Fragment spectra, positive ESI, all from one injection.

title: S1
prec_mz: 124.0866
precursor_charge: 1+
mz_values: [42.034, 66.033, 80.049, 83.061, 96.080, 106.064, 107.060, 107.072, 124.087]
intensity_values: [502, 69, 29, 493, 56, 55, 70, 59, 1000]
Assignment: Composition C6H10N3+; not identified further.
Peaks:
  124.087: C6H10N3+ (precursor)
  107.060: C6H7N2+
  83.061: C4H7N2+
  80.049: C5H6N+
  66.033: C4H4N+
  42.034: C2H4N+

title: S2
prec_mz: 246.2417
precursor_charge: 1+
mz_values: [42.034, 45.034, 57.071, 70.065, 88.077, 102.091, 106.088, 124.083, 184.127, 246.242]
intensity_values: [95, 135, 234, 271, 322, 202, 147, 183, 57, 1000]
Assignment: Composition C14H32NO2+; not identified further.
Peaks:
  246.242: C14H32NO2+ (precursor)
  57.071: C4H9+
  45.034: C2H5O+

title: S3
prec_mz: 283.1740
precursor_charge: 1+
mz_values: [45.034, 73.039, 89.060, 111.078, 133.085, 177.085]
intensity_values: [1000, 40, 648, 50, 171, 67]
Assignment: Best structure, with high confidence: Hexaethylene glycol, OCCOCCOCCOCCOCCOCCO (C12H26O7, [M+H]+). Likely class: Organooxygen compounds.
Peaks:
  133.085: C6H13O3+
  89.060: C4H9O2+
  45.034: C2H5O+
Chance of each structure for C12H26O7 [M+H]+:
  96% Hexaethylene glycol, OCCOCCOCCOCCOCCOCCO
  4% none of these

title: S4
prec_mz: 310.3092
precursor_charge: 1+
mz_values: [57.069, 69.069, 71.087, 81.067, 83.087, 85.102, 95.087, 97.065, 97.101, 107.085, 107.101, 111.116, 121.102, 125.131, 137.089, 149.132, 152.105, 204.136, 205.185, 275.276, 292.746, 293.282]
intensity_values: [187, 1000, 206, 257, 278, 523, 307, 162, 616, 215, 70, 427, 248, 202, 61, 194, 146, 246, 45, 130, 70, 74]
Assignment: Composition C20H40NO+; not identified further.
Peaks:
  293.282: C20H37O+
  149.132: C11H17+
  125.131: C9H17+
  121.102: C9H13+
  111.116: C8H15+
  107.085: C8H11+
  97.101: C7H13+
  97.065: C6H9O+
  85.102: C6H13+
  71.087: C5H11+
  69.069: C5H9+
  57.069: C4H9+

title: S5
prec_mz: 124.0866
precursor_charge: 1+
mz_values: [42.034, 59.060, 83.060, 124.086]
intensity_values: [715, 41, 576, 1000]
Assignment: Composition C6H10N3+; not identified further.
Peaks:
  124.086: C6H10N3+ (precursor)
  83.060: C4H7N2+
  59.060: C2H7N2+
  42.034: C2H4N+

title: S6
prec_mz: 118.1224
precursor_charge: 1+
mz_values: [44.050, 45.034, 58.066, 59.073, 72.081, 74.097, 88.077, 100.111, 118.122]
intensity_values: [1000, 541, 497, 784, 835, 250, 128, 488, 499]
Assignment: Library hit: N,N-Diethylethanolamine; C6H15NO; [M+H]+; CCN(CC)CCO. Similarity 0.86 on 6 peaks.
Peaks:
  118.122: C6H16NO+ (precursor)
  100.111: C6H14N+
  74.097: C4H12N+
  72.081: C4H10N+
  58.066: C3H8N+
  45.034: C2H5O+
  44.050: C2H6N+

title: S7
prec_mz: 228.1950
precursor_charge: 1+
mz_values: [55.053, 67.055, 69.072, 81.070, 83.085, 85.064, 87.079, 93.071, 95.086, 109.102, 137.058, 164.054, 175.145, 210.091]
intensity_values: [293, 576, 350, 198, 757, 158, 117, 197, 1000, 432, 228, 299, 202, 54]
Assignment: Composition C13H26NO2+; not identified further.
Peaks:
  95.086: C7H11+
  93.071: C7H9+
  85.064: C5H9O+
  83.085: C6H11+
  81.070: C6H9+
  67.055: C5H7+
  55.053: C4H7+

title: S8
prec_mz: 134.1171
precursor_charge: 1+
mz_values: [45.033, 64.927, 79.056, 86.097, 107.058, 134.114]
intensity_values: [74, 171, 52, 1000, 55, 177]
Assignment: Likely formula C6H15NO2 ([M+H]+, ion C6H16NO2+).
Peaks:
  86.097: C5H12N+
  45.033: C2H5O+

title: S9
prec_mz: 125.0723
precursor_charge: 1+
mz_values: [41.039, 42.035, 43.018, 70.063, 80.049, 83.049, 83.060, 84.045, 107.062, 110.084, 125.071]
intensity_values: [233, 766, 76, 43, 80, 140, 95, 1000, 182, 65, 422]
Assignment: Composition C6H9N2O+; not identified further.
Peaks:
  125.071: C6H9N2O+ (precursor)
  84.045: C4H6NO+
  83.060: C4H7N2+
  83.049: C5H7O+
  80.049: C5H6N+
  43.018: C2H3O+
  41.039: C3H5+

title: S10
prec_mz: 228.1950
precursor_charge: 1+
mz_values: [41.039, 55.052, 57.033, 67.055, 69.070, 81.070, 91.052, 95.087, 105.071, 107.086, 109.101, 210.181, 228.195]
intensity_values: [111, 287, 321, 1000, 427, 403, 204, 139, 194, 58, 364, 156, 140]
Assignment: Composition C13H26NO2+; not identified further.
Peaks:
  228.195: C13H26NO2+ (precursor)
  109.101: C8H13+
  107.086: C8H11+
  105.071: C8H9+
  81.070: C6H9+
  69.070: C5H9+
  67.055: C5H7+
  57.033: C3H5O+
  41.039: C3H5+

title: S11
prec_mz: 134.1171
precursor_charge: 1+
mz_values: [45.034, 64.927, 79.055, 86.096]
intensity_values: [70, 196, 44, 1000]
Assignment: Likely formula C6H15NO2 ([M+H]+, ion C6H16NO2+).
Peaks:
  86.096: C5H12N+
  45.034: C2H5O+

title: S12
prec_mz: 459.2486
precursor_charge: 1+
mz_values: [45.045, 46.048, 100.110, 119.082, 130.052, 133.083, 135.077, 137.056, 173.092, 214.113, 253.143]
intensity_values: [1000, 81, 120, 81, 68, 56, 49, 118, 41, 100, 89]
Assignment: Not annotated.

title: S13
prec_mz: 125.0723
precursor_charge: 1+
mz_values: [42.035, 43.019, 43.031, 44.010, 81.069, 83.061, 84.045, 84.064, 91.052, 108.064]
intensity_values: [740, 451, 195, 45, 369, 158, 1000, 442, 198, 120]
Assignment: Composition C6H9N2O+; not identified further.
Peaks:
  84.045: C4H6NO+
  83.061: C4H7N2+
  42.035: C2H4N+

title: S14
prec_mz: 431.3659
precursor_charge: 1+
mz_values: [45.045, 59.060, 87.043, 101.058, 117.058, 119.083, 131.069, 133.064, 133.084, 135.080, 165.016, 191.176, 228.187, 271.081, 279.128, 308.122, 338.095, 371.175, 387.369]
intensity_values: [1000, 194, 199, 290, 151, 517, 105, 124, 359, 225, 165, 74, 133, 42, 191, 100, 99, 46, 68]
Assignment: Not annotated.

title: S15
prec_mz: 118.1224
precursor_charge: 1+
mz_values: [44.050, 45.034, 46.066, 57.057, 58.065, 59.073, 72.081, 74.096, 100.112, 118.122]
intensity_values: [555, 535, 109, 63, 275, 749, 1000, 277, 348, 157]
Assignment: Neutral formula C6H15NO ([M+H]+); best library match N,N-Diethylethanolamine, SMILES CCN(CC)CCO. Class: Organonitrogen compounds. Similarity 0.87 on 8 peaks.
Peaks:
  118.122: C6H16NO+ (precursor)
  100.112: C6H14N+
  74.096: C4H12N+
  72.081: C4H10N+
  58.065: C3H8N+
  46.066: C2H8N+
  45.034: C2H5O+
  44.050: C2H6N+

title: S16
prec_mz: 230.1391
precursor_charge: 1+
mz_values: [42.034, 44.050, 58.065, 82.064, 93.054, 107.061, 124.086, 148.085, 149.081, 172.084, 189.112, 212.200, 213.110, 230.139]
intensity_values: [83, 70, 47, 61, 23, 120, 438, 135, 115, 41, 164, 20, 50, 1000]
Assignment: Composition C12H16N5+; not identified further. Likely class: Diazines.
Peaks:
  230.139: C12H16N5+ (precursor)
  189.112: C10H13N4+
  124.086: C6H10N3+
  107.061: C6H7N2+
  82.064: C5H8N+
  58.065: C3H8N+
  44.050: C2H6N+
  42.034: C2H4N+

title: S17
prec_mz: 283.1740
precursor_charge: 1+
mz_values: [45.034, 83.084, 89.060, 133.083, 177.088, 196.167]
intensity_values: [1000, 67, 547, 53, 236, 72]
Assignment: Best structure, with high confidence: Hexaethylene glycol, OCCOCCOCCOCCOCCOCCO (C12H26O7, [M+H]+).
Peaks:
  89.060: C4H9O2+
  83.084: C6H11+
  45.034: C2H5O+
Chance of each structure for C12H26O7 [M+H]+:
  96% Hexaethylene glycol, OCCOCCOCCOCCOCCOCCO
  4% none of these

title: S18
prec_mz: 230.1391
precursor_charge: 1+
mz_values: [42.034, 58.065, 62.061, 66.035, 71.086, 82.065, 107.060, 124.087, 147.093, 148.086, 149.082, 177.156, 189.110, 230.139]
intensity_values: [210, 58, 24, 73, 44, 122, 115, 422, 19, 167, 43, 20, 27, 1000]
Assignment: Composition C12H16N5+; not identified further. Likely class: Diazines.
Peaks:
  230.139: C12H16N5+ (precursor)
  149.082: C7H9N4+
  148.086: C8H10N3+
  124.087: C6H10N3+
  107.060: C6H7N2+
  82.065: C5H8N+
  71.086: C5H11+
  58.065: C3H8N+
  42.034: C2H4N+

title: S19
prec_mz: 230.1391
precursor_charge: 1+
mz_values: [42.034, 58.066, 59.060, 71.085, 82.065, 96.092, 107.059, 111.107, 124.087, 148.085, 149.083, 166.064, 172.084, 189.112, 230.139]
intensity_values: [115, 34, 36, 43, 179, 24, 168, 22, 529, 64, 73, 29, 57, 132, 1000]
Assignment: Composition C12H16N5+; not identified further. Likely class: Diazines.
Peaks:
  230.139: C12H16N5+ (precursor)
  189.112: C10H13N4+
  124.087: C6H10N3+
  82.065: C5H8N+
  71.085: C5H11+
  59.060: C2H7N2+
  58.066: C3H8N+
  42.034: C2H4N+

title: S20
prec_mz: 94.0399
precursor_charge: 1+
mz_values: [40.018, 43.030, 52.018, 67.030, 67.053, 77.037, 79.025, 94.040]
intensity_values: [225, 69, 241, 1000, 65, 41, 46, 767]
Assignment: Composition C4H4N3+; not identified further.
Peaks:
  94.040: C4H4N3+ (precursor)
  67.030: C3H3N2+
  52.018: C3H2N+
  40.018: C2H2N+

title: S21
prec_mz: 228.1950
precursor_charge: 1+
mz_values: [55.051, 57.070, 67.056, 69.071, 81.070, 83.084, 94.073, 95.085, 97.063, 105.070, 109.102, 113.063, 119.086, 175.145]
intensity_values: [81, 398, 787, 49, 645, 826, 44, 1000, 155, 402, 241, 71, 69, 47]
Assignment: Composition C13H26NO2+; not identified further.
Peaks:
  119.086: C9H11+
  109.102: C8H13+
  105.070: C8H9+
  95.085: C7H11+
  83.084: C6H11+
  81.070: C6H9+
  69.071: C5H9+
  57.070: C4H9+

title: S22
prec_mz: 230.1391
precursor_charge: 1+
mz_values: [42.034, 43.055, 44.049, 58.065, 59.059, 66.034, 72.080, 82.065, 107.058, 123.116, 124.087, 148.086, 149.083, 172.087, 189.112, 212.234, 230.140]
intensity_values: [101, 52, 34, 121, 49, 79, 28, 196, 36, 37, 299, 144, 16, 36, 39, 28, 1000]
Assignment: Composition C12H16N5+; not identified further. Likely class: Diazines.
Peaks:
  230.140: C12H16N5+ (precursor)
  189.112: C10H13N4+
  172.087: C10H10N3+
  148.086: C8H10N3+
  124.087: C6H10N3+
  82.065: C5H8N+
  72.080: C4H10N+
  66.034: C4H4N+
  59.059: C2H7N2+
  58.065: C3H8N+
  44.049: C2H6N+
  43.055: C3H7+
  42.034: C2H4N+

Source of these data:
Source: Homo sapiens
MS platform: 6545 Q-TOF LC/MS
Data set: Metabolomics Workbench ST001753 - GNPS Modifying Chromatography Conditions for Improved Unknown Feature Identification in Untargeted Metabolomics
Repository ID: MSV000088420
